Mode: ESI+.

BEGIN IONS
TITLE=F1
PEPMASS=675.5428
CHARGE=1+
60.081 5 C3H10N+
71.074 3
86.097 24 C5H12N+
98.985 2
104.107 2
125.000 20 C2H6O4P+
184.073 100 C5H15NO4P+
END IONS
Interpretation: Lipid: SM 32:1;O2 (C37H75N2O6P, [M+H]+). It comes off at 542 s.

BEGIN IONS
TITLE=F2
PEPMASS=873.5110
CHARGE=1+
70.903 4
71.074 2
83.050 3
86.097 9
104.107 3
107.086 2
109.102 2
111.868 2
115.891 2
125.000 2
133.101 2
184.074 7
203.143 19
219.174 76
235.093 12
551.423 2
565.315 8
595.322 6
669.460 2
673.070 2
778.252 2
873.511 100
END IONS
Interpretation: Unassigned. It comes off at 544 s.

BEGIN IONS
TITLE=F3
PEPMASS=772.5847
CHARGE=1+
60.081 6 C3H10N+
71.073 3
86.097 29 C5H12N+
98.985 3
104.107 2
125.000 19 C2H6O4P+
184.073 100 C5H15NO4P+
END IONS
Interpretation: The ion is C43H83NO8P+. Confidence 0.99. It comes off at 549 s.

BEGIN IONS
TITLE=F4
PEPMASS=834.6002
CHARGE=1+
60.081 6 C3H10N+
71.074 4
86.097 33 C5H12N+
98.984 4
104.107 2
125.000 23 C2H6O4P+
184.073 100 C5H15NO4P+
END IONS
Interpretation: Lipid: PC 40:6 (C48H84NO8P, [M+H]+). It comes off at 553 s.

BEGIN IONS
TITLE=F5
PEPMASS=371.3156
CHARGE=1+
55.055 31 C4H7+
57.071 34 C4H9+
59.050 4
71.086 34 C5H11+
73.047 10
83.050 23 C5H7O+
91.058 18
101.060 83 C5H9O2+
111.044 69 C6H7O2+
114.074 7
129.055 94 C6H9O3+
147.065 100 C6H11O4+
184.073 6
268.978 6
285.009 8
355.070 13
END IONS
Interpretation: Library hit: Di(2-ethylhexyl) adipate; C22H42O4; [M+H]+; CCCCC(CC)COC(=O)CCCCC(=O)OCC(CC)CCCC. It comes off at 554 s.

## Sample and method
Instrument: Q Exactive
Study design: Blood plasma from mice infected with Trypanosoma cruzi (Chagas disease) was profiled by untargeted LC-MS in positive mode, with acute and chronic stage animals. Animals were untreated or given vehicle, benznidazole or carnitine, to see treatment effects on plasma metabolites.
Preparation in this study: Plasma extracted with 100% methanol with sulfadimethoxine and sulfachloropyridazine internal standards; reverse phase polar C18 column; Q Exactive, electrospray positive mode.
Method: polar C18, positive mode, Q Exactive
Run type: pooled QC
Title: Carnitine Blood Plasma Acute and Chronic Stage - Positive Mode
